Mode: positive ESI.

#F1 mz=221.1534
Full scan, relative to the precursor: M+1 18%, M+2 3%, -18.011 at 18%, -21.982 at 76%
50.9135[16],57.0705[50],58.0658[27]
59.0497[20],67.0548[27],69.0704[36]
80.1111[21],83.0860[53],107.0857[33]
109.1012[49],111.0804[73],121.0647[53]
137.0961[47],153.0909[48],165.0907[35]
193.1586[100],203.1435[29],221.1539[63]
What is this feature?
Composition C14H21O2+; not identified further. Observed at 0.2 min. Energy setting: 30.
Assigned peaks: 57.0705 = C4H9+; 59.0497 = C3H7O+; 67.0548 = C5H7+; 69.0704 = C5H9+; 83.0860 = C6H11+; 107.0857 = C8H11+; 109.1012 = C8H13+; 111.0804 = C7H11O+; 121.0647 = C8H9O+; 137.0961 = C9H13O+ (C5H8O lost); 153.0909 = C9H13O2+ (C5H8 lost); 165.0907 = C10H13O2+ (C4H8 lost); 193.1586 = C13H21O+ (CO lost); 203.1435 = C14H19O+ (H2O lost); 221.1539 = precursor

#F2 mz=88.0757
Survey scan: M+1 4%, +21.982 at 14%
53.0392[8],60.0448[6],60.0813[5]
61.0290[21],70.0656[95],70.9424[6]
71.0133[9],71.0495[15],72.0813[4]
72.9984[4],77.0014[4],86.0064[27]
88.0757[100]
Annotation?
C4H10NO+; most likely C4H9NO as [M+H]+. No structure assigned. Observed at 0.3 min. Energy setting: 30.
Assigned peaks: 53.0392 = C4H5+ (H2O + NH3 lost); 60.0448 = C2H6NO+ (C2H4 lost); 60.0813 = C3H10N+ (CO lost); 70.0656 = C4H8N+ (H2O lost); 71.0495 = C4H7O+ (NH3 lost); 88.0757 = precursor

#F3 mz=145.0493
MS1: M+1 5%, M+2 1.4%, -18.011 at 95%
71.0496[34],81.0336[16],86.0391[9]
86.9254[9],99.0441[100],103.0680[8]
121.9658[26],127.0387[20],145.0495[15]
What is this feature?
Composition C6H9O4+; not identified further. Observed at 0.3 min. Energy setting: 30.
Assigned peaks: 71.0496 = C4H7O+ (C2H2O3 lost); 81.0336 = C5H5O+ (CH2O2 + H2O lost); 99.0441 = C5H7O2+ (CH2O2 lost); 127.0387 = C6H7O3+ (H2O lost); 145.0495 = precursor

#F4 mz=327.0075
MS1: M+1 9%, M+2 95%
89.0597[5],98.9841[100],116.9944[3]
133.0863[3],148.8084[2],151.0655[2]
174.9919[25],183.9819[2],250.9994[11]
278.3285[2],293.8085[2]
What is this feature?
Tentative composition C9H19Cl3O4P+. Observed at 0.4 min. Energy setting: 30.
Structure candidates for C9H18Cl3O4P [M+H]+, most likely first: Tris(2-chloropropyl) phosphate, CC(Cl)COP(=O)(OCC(C)Cl)OCC(C)Cl: 19%; Tris(1-chloro-2-propyl)phosphate, CC(CCl)OP(=O)(OC(C)CCl)OC(C)CCl: 17%; bis(1-chloropropan-2-yl) 2-chloropropyl phosphate, CC(Cl)COP(=O)(OC(C)CCl)OC(C)CCl: 6%; 1-chloropropan-2-yl bis(2-chloropropyl) phosphate, CC(Cl)COP(=O)(OCC(C)Cl)OC(C)CCl: 4%; Tris(3-chloropropyl) phosphate, O=P(OCCCCl)(OCCCCl)OCCCCl: 4%; something else: 50%

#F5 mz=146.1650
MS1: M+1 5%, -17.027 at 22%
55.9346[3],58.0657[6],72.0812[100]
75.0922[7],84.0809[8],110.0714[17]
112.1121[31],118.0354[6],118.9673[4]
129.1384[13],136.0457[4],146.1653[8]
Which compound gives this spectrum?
Level 2: spermidine | C7H19N3 | [M+H]+ | NCCCCNCCCN No standard was run, so an isomer is possible. Observed at 0.6 min. Energy setting: 30.
Assigned peaks: 58.0657 = C3H8N+ (C4H12N2 lost); 72.0812 = C4H10N+ (C3H10N2 lost); 75.0922 = C3H11N2+ (C4H9N lost); 129.1384 = C7H17N2+ (NH3 lost); 146.1653 = precursor

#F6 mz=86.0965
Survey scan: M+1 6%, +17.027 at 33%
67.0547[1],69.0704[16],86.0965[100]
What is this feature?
Composition C5H12N+; not identified further. Possibly formed in the source. Observed at 0.6 min. Energy setting: 30.
Assigned peaks: 69.0704 = C5H9+ (NH3 lost); 86.0965 = precursor

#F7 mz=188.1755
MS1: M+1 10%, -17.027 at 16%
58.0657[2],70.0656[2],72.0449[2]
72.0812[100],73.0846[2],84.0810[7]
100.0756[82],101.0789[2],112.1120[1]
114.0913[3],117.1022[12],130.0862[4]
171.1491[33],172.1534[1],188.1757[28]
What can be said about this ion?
C9H21N3O, seen as [M+H]+. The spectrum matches N1-Acetylspermidine, C(CCNCCCCN)NC(C)=O (MSI level 2). Observed at 0.7 min. Energy setting: 30.
Assigned peaks: 58.0657 = C3H8N+; 70.0656 = C4H8N+; 72.0449 = C3H6NO+; 72.0812 = C4H10N+; 84.0810 = C5H10N+; 100.0756 = C5H10NO+ (C4H12N2 lost); 112.1120 = C7H14N+ (C2H8N2O lost); 114.0913 = C6H12NO+ (C3H10N2 lost); 117.1022 = C5H13N2O+ (C4H9N lost); 171.1491 = C9H19N2O+ (NH3 lost); 188.1757 = precursor

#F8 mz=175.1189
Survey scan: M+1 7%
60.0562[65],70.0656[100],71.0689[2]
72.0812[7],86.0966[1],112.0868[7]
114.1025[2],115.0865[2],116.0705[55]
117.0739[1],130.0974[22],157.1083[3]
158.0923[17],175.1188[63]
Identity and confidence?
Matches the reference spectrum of Arginine. Formula C6H14N4O2, ion [M+H]+, structure N=C(N)NCCCC(N)C(=O)O. Class: Organic acids and derivatives / Carboxylic acids and derivatives. Observed at 0.7 min. Energy setting: 30.
Assigned peaks: 70.0656 = C4H8N+; 72.0812 = C4H10N+; 112.0868 = C5H10N3+ (CH5NO2 lost); 114.1025 = C5H12N3+ (CH3NO2 lost); 115.0865 = C5H11N2O+ (CH4N2O lost); 116.0705 = C5H10NO2+ (CH5N3 lost); 130.0974 = C5H12N3O+ (CH3NO lost); 157.1083 = C6H13N4O+ (H2O lost); 158.0923 = C6H12N3O2+ (NH3 lost); 175.1188 = precursor

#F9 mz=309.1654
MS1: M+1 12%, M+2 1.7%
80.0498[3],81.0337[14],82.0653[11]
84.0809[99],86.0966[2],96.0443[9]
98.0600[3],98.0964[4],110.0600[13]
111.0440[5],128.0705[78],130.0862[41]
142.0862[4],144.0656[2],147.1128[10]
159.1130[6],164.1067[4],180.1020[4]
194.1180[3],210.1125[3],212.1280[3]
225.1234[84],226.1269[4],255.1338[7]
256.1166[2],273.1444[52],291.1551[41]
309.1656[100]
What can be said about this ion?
[M+H]+ of fructosyl-lysine (C12H24N2O7); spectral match. NC(CCCCNCC(=O)C(O)C(O)C(O)CO)C(=O)O. Class: Organic acids and derivatives > Carboxylic acids and derivatives. Observed at 0.7 min. Energy setting: 30.
Assigned peaks: 80.0498 = C5H6N+; 81.0337 = C5H5O+; 82.0653 = C5H8N+; 84.0809 = C5H10N+; 86.0966 = C5H12N+; 96.0443 = C5H6NO+; 98.0600 = C5H8NO+; 98.0964 = C6H12N+; 110.0600 = C6H8NO+; 111.0440 = C6H7O2+; 128.0705 = C6H10NO2+; 130.0862 = C6H12NO2+; 144.0656 = C6H10NO3+; 147.1128 = C6H15N2O2+; 159.1130 = C7H15N2O2+; 164.1067 = C10H14NO+; 180.1020 = C10H14NO2+; 194.1180 = C11H16NO2+; 212.1280 = C11H18NO3+ (CH7NO4 lost); 225.1234 = C11H17N2O3+ (CH8O4 lost); 255.1338 = C12H19N2O4+ (3 H2O lost); 273.1444 = C12H21N2O5+ (2 H2O lost); 291.1551 = C12H23N2O6+ (H2O lost); 309.1656 = precursor

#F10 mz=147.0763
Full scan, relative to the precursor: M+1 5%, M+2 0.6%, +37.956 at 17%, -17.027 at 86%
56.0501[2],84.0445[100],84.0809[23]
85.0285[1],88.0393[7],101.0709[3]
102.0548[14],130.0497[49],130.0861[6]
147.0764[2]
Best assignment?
C5H10N2O3, seen as [M+H]+. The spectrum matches Glutamine, NC(=O)CCC(N)C(=O)O (MSI level 2). Compound class: Carboxylic acids and derivatives. Observed at 0.8 min. Energy setting: 30.
Assigned peaks: 56.0501 = C3H6N+ (C2H5NO3 lost); 84.0445 = C4H6NO+ (CH5NO2 lost); 85.0285 = C4H5O2+ (CH6N2O lost); 101.0709 = C4H9N2O+ (CH2O2 lost); 102.0548 = C4H8NO2+ (CH3NO lost); 130.0497 = C5H8NO3+ (NH3 lost); 147.0764 = precursor

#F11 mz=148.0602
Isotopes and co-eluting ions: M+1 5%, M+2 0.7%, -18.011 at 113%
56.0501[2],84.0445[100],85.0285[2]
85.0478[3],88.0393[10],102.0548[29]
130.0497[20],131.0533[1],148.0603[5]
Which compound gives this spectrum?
[M+H]+, C5H9NO4, NC(CCC(=O)O)C(=O)O, glutamic acid [level 2]. Observed at 0.8 min. Energy setting: 30.
Assigned peaks: 56.0501 = C3H6N+ (C2H4O4 lost); 84.0445 = C4H6NO+ (CH2O2 + H2O lost); 85.0285 = C4H5O2+ (CH5NO2 lost); 102.0548 = C4H8NO2+ (CH2O2 lost); 130.0497 = C5H8NO3+ (H2O lost); 148.0603 = precursor

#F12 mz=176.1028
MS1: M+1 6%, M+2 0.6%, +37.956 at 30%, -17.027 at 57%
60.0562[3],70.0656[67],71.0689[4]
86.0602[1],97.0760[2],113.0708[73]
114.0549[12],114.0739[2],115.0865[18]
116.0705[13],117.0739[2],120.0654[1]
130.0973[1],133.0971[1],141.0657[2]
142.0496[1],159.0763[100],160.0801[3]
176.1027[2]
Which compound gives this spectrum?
Putatively Citrulline (C6H13N3O3, [M+H]+): O=C(O)C(N)CCCNC(N)=O. (Organic acids and derivatives / Carboxylic acids and derivatives). Observed at 0.8 min. Energy setting: 30.
Assigned peaks: 70.0656 = C4H8N+; 86.0602 = C4H8NO+ (C2H6N2O2 lost); 97.0760 = C5H9N2+ (CH5NO3 lost); 113.0708 = C5H9N2O+ (CH5NO2 lost); 114.0549 = C5H8NO2+ (CH6N2O lost); 115.0865 = C5H11N2O+ (CH3NO2 lost); 116.0705 = C5H10NO2+ (CH4N2O lost); 130.0973 = C5H12N3O+ (CH2O2 lost); 141.0657 = C6H9N2O2+ (H2O + NH3 lost); 159.0763 = C6H11N2O3+ (NH3 lost); 176.1027 = precursor

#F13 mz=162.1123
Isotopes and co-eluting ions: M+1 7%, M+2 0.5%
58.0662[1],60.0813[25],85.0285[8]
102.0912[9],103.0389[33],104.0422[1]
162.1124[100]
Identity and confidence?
Composition C7H16NO3+; not identified further. Observed at 0.8 min. Energy setting: 30.
Assigned peaks: 60.0813 = C3H10N+; 85.0285 = C4H5O2+ (C3H11NO lost); 102.0912 = C5H12NO+ (C2H4O2 lost); 103.0389 = C4H7O3+ (C3H9N lost); 162.1124 = precursor

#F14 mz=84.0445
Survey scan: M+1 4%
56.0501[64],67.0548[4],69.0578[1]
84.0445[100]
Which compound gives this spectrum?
Composition C4H6NO+; not identified further. Possibly formed in the source. Observed at 0.8 min. Energy setting: 30.
Assigned peaks: 56.0501 = C3H6N+ (CO lost); 84.0445 = precursor

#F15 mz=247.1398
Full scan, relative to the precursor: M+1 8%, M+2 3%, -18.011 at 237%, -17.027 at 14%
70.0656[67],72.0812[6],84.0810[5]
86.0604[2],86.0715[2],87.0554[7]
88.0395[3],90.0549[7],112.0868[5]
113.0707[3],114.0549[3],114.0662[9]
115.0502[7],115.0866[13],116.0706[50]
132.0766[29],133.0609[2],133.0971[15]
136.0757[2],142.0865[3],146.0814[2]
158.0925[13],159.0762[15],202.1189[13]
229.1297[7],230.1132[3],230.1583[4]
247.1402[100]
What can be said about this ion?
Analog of Targinine (CN=C(N)NCCCC(N)C(=O)O); mass difference +58.0055, +C2H2O2. That gives C9H18N4O4 ([M+H]+). The scaffold is a hypothesis. Observed at 0.8 min. Energy setting: 30.
Assigned peaks: 70.0656 = C4H8N+; 72.0812 = C4H10N+; 112.0868 = C5H10N3+; 115.0502 = C4H7N2O2+; 115.0866 = C5H11N2O+; 116.0706 = C5H10NO2+; 132.0766 = C4H10N3O2+; 146.0814 = C6H12NO3+; 158.0925 = C6H12N3O2+ (C3H7NO2 lost); 202.1189 = C8H16N3O3+ (CH3NO lost); 229.1297 = C9H17N4O3+ (H2O lost); 230.1132 = C9H16N3O4+ (NH3 lost); 247.1402 = precursor

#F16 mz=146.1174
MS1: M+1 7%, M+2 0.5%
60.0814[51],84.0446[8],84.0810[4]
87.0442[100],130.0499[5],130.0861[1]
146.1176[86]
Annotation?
Composition C7H16NO2+; not identified further. Observed at 0.8 min. Energy setting: 30.
Assigned peaks: 60.0814 = C3H10N+ (C4H6O2 lost); 84.0446 = C4H6NO+ (C3H10O lost); 87.0442 = C4H7O2+ (C3H9N lost); 146.1176 = precursor

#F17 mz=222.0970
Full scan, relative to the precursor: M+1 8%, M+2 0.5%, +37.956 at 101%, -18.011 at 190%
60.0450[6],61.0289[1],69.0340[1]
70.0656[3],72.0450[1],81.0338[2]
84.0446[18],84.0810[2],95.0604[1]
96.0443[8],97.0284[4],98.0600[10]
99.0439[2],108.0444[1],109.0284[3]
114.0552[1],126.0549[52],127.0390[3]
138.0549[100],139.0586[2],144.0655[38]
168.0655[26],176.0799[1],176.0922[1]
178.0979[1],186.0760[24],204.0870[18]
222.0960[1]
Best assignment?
Level 2: N-acetylglucosamine | C8H15NO6 | [M+H]+ | CC(=O)NC1C(O)OC(CO)C(O)C1O Could also be N-Acetyl-D-Mannosamine (CC(O)=NC(C=O)C(O)C(O)C(O)CO). Belongs to Organooxygen compounds. Observed at 0.8 min. Energy setting: 30.
Assigned peaks: 60.0450 = C2H6NO+; 81.0338 = C5H5O+; 84.0446 = C4H6NO+; 96.0443 = C5H6NO+; 97.0284 = C5H5O2+; 98.0600 = C5H8NO+; 109.0284 = C6H5O2+; 126.0549 = C6H8NO2+ (C2H8O4 lost); 127.0390 = C6H7O3+ (C2H9NO3 lost); 138.0549 = C7H8NO2+ (CH8O4 lost); 144.0655 = C6H10NO3+ (C2H6O3 lost); 168.0655 = C8H10NO3+ (3 H2O lost); 186.0760 = C8H12NO4+ (2 H2O lost); 204.0870 = C8H14NO5+ (H2O lost); 222.0960 = precursor

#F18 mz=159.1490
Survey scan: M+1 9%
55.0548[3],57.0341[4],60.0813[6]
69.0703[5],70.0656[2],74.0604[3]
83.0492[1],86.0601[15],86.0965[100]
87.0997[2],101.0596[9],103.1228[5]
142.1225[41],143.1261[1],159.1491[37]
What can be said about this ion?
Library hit: C3:0 Cadaverine; C8H18N2O; [M+H]+; C(CCN)CCNC(=O)CC. Observed at 0.9 min. Energy setting: 30.
Assigned peaks: 57.0341 = C3H5O+; 60.0813 = C3H10N+ (C5H9NO lost); 69.0703 = C5H9+ (C3H10N2O lost); 74.0604 = C3H8NO+ (C5H11N lost); 86.0601 = C4H8NO+ (C4H11N lost); 86.0965 = C5H12N+ (C3H7NO lost); 103.1228 = C5H15N2+ (C3H4O lost); 142.1225 = C8H16NO+ (NH3 lost); 159.1491 = precursor

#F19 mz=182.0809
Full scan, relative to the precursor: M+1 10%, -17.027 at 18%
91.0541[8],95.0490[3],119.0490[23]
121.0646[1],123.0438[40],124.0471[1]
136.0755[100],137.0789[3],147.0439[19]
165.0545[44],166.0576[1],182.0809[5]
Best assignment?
Putatively Tyrosine (C9H11NO3, [M+H]+): NC(Cc1ccc(O)cc1)C(=O)O. Class: Carboxylic acids and derivatives. Observed at 0.9 min. Energy setting: 30.
Assigned peaks: 91.0541 = C7H7+ (C2H5NO3 lost); 95.0490 = C6H7O+ (C3H5NO2 lost); 119.0490 = C8H7O+ (CH5NO2 lost); 121.0646 = C8H9O+ (CH3NO2 lost); 123.0438 = C7H7O2+ (C2H5NO lost); 136.0755 = C8H10NO+ (CH2O2 lost); 147.0439 = C9H7O2+ (H2O + NH3 lost); 165.0545 = C9H9O3+ (NH3 lost); 182.0809 = precursor

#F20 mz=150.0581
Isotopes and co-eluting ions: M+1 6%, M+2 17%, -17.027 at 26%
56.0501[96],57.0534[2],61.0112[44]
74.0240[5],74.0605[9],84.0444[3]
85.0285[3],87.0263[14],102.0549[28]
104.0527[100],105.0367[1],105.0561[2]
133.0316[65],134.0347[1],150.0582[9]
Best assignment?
[M+H]+, C5H11NO2S, CSCCC(N)C(=O)O, Methionine [level 2]. (Organic acids and derivatives / Carboxylic acids and derivatives). Observed at 0.9 min. Energy setting: 30.
Assigned peaks: 56.0501 = C3H6N+ (C2H6O2S lost); 61.0112 = C2H5S+ (C3H7NO2 lost); 74.0240 = C2H4NO2+ (C3H8S lost); 74.0605 = C3H8NO+ (C2H4OS lost); 84.0444 = C4H6NO+ (CH6OS lost); 85.0285 = C4H5O2+ (CH7NS lost); 87.0263 = C4H7S+ (CH5NO2 lost); 102.0549 = C4H8NO2+ (CH4S lost); 104.0527 = C4H10NS+ (CH2O2 lost); 105.0367 = C4H9OS+ (CH3NO lost); 133.0316 = C5H9O2S+ (NH3 lost); 150.0582 = precursor

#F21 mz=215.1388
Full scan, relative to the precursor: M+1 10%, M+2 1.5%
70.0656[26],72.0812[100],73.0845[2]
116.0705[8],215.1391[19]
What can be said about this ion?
C10H19N2O3+; most likely C10H18N2O3 as [M+H]+. No structure assigned. Observed at 0.9 min. Energy setting: 30.
Assigned peaks: 70.0656 = C4H8N+; 72.0812 = C4H10N+; 116.0705 = C5H10NO2+ (C5H9NO lost); 215.1391 = precursor

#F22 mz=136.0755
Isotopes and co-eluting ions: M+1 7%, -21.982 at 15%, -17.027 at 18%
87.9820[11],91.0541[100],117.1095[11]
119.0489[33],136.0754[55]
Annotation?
Composition C8H10NO+; not identified further. Possibly formed in the source. Observed at 0.9 min. Energy setting: 30.
Assigned peaks: 91.0541 = C7H7+ (CH3NO lost); 119.0489 = C8H7O+ (NH3 lost); 136.0754 = precursor

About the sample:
Acquired on: Thermo Scientific Q Exactive Plus
